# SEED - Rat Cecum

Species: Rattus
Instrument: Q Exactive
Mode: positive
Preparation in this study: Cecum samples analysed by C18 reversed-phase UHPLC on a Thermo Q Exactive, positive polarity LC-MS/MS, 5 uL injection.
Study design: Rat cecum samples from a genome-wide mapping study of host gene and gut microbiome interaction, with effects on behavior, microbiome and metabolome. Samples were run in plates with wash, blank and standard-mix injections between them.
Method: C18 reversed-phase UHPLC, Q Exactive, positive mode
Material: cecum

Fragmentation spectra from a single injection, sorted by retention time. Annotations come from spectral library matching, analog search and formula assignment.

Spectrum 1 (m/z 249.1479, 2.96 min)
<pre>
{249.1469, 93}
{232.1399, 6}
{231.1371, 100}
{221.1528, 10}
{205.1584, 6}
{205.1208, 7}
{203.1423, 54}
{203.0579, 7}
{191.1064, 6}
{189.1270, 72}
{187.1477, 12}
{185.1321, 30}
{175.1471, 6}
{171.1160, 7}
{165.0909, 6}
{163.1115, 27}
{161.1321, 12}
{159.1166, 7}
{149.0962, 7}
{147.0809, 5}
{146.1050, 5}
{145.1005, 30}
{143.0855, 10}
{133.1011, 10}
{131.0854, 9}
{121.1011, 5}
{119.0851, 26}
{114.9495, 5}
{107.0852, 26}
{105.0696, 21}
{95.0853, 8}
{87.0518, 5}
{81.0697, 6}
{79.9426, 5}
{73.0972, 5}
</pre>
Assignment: Composition C15H21O3+; not identified further.
Peak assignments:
249.1469 C15H21O3+ (precursor)
231.1371 C15H19O2+ (loss of H2O)
221.1528 C14H21O2+ (loss of CO)
205.1584 C14H21O+ (loss of CO2)
203.1423 C14H19O+ (loss of CH2O2)
191.1064 C12H15O2+ (loss of C3H6O)
189.1270 C13H17O+ (loss of C2H4O2)
187.1477 C14H19+ (loss of CH2O3)
185.1321 C14H17+ (loss of CH2O2 + H2O)
175.1471 C13H19+ (loss of C2H2O3)
171.1160 C13H15+ (loss of C2H6O3)
165.0909 C10H13O2+ (loss of C5H8O)
163.1115 C11H15O+ (loss of C4H6O2)
161.1321 C12H17+ (loss of C3H4O3)
159.1166 C12H15+ (loss of C3H6O3)
149.0962 C10H13O+
147.0809 C10H11O+
145.1005 C11H13+
143.0855 C11H11+
133.1011 C10H13+
131.0854 C10H11+
121.1011 C9H13+
119.0851 C9H11+
107.0852 C8H11+
105.0696 C8H9+
95.0853 C7H11+
81.0697 C6H9+

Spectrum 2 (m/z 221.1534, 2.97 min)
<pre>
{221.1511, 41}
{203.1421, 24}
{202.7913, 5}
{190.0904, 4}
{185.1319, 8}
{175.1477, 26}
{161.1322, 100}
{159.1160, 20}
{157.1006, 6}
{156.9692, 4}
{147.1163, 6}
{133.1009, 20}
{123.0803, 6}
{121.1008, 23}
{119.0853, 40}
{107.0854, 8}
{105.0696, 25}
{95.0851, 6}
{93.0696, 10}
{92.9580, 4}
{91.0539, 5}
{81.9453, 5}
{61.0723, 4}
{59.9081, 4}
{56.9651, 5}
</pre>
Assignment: Composition C14H21O2+; not identified further.
Peak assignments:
221.1511 C14H21O2+ (precursor)
203.1421 C14H19O+ (loss of H2O)
185.1319 C14H17+ (loss of 2 H2O)
175.1477 C13H19+ (loss of CH2O2)
161.1322 C12H17+ (loss of C2H4O2)
159.1160 C12H15+ (loss of C2H6O2)
157.1006 C12H13+ (loss of C2H8O2)
147.1163 C11H15+ (loss of C3H6O2)
133.1009 C10H13+ (loss of C4H8O2)
123.0803 C8H11O+ (loss of C6H10O)
121.1008 C9H13+
119.0853 C9H11+
107.0854 C8H11+
105.0696 C8H9+
95.0851 C7H11+
93.0696 C7H9+
91.0539 C7H7+

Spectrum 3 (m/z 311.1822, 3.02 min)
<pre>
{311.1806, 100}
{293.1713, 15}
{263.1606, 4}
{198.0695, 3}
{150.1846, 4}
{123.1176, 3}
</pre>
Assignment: Composition C15H28NaO5+; not identified further.
Peak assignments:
311.1806 C15H28NaO5+ (precursor)
293.1713 C15H26NaO4+ (loss of H2O)
263.1606 C14H24NaO3+ (loss of CH4O2)
123.1176 C9H15+

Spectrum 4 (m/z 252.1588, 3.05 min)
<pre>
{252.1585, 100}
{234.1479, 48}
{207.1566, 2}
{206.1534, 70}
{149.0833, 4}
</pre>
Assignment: Likely formula C14H21NO3 ([M+H]+, ion C14H22NO3+).
Peak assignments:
252.1585 C14H22NO3+ (precursor)
234.1479 C14H20NO2+ (loss of H2O)
206.1534 C13H20NO+ (loss of CH2O2)
Structure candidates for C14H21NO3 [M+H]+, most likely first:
CC(C)CC(NCCc1ccc(O)cc1)C(=O)O (10%)
8-(5-hydroxy-6-methyl-2-pyridinyl)octanoic acid, Cc1nc(CCCCCCCC(=O)O)ccc1O (6%)
2-[(2-hydroxy-2-phenylethyl)amino]-4-methylpentanoic acid, CC(C)CC(NCC(O)c1ccccc1)C(=O)O (5%)
something else (79%)

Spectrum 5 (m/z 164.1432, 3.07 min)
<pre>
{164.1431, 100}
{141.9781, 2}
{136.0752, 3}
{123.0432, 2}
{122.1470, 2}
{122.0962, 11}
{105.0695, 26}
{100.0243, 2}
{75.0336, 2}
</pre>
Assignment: Likely formula C11H17N ([M+H]+, ion C11H18N+).
Peak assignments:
164.1431 C11H18N+ (precursor)
122.0962 C8H12N+ (loss of C3H6)
105.0695 C8H9+ (loss of C3H9N)
Structure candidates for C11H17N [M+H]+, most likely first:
N-(2-phenylethyl)propan-2-amine, CC(C)NCCc1ccccc1 (21%)
something else (79%)

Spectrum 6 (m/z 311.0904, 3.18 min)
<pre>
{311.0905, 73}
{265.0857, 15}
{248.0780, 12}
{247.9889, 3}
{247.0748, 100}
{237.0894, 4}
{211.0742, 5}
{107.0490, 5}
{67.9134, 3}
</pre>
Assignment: Likely formula C18H14O5 ([M+H]+, ion C18H15O5+).
Peak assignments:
311.0905 C18H15O5+ (precursor)
265.0857 C17H13O3+ (loss of CH2O2)
247.0748 C17H11O2+ (loss of CH2O2 + H2O)
237.0894 C16H13O2+ (loss of C2H2O3)
211.0742 C14H11O2+
107.0490 C7H7O+

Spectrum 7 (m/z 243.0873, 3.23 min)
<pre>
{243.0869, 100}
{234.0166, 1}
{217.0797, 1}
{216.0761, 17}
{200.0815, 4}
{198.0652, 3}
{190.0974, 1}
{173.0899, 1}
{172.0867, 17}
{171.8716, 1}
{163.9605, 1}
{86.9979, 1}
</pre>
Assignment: Putatively lumichrome (C12H10N4O2, [M+H]+): Cc1cc2nc3[nH]c(=O)[nH]c(=O)c3nc2cc1C No standard was run, so an isomer is possible.
Peak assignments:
243.0869 C12H11N4O2+ (precursor)
216.0761 C11H10N3O2+ (loss of HCN)
200.0815 C11H10N3O+ (loss of HNCO)
198.0652 C11H8N3O+ (loss of CH3NO)
172.0867 C10H10N3+ (loss of C2HNO2)

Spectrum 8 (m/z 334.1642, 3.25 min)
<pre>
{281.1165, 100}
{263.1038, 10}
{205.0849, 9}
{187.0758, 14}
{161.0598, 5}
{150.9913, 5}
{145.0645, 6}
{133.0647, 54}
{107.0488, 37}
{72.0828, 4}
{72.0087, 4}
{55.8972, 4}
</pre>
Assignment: Likely formula C18H20O5 ([M+NH4]+, ion C18H24NO5+).
Peak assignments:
281.1165 C18H17O3+ (loss of 2 H2O + NH3)
205.0849 C12H13O3+
187.0758 C12H11O2+
161.0598 C10H9O2+
145.0645 C10H9O+
133.0647 C9H9O+
107.0488 C7H7O+

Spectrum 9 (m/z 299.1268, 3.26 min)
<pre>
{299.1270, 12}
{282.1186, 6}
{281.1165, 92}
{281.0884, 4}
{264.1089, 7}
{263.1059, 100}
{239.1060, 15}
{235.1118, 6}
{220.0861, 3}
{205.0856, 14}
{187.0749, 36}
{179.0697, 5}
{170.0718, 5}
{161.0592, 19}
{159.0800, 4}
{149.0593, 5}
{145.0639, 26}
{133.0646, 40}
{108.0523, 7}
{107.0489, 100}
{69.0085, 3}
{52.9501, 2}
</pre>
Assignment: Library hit: Enterolactone; C18H18O4; [M+H]+; C(c1cccc(O)c1)C1COC(=O)C1Cc1cccc(O)c1.
Peak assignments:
299.1270 C18H19O4+ (precursor)
281.1165 C18H17O3+ (loss of H2O)
263.1059 C18H15O2+ (loss of 2 H2O)
239.1060 C16H15O2+ (loss of C2H4O2)
235.1118 C17H15O+ (loss of CH2O2 + H2O)
205.0856 C12H13O3+ (loss of C6H6O)
187.0749 C12H11O2+
179.0697 C10H11O3+
161.0592 C10H9O2+
159.0800 C11H11O+
149.0593 C9H9O2+
145.0639 C10H9O+
133.0646 C9H9O+
107.0489 C7H7O+ from *Cc1cccc(O)c1

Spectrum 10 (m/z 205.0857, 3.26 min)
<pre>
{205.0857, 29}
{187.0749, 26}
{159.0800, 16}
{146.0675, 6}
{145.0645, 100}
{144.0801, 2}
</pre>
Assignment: Composition C12H13O3+; not identified further.
Peak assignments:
205.0857 C12H13O3+ (precursor)
187.0749 C12H11O2+ (loss of H2O)
159.0800 C11H11O+ (loss of CH2O2)
145.0645 C10H9O+ (loss of C2H4O2)

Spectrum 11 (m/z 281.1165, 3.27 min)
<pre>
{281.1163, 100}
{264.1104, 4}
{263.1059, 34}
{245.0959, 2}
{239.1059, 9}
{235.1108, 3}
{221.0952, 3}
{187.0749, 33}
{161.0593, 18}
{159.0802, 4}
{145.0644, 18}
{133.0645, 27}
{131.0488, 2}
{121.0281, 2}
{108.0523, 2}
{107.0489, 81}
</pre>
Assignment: Composition C18H17O3+; not identified further.
Peak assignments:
281.1163 C18H17O3+ (precursor)
263.1059 C18H15O2+ (loss of H2O)
239.1059 C16H15O2+ (loss of C2H2O)
235.1108 C17H15O+ (loss of CH2O2)
187.0749 C12H11O2+ (loss of C6H6O)
161.0593 C10H9O2+
159.0802 C11H11O+
145.0644 C10H9O+
133.0645 C9H9O+
107.0489 C7H7O+

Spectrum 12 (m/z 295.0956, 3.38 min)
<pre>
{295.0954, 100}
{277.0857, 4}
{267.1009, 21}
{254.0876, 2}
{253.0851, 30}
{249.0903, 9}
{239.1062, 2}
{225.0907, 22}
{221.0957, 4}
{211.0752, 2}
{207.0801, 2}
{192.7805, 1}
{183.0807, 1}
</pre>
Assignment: Composition C18H15O4+; not identified further.
Peak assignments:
295.0954 C18H15O4+ (precursor)
277.0857 C18H13O3+ (loss of H2O)
267.1009 C17H15O3+ (loss of CO)
253.0851 C16H13O3+ (loss of C2H2O)
249.0903 C17H13O2+ (loss of CH2O2)
239.1062 C16H15O2+ (loss of C2O2)
225.0907 C15H13O2+ (loss of C3H2O2)
221.0957 C16H13O+ (loss of C2H2O3)
211.0752 C14H11O2+ (loss of C4H4O2)
207.0801 C15H11O+ (loss of C3H4O3)
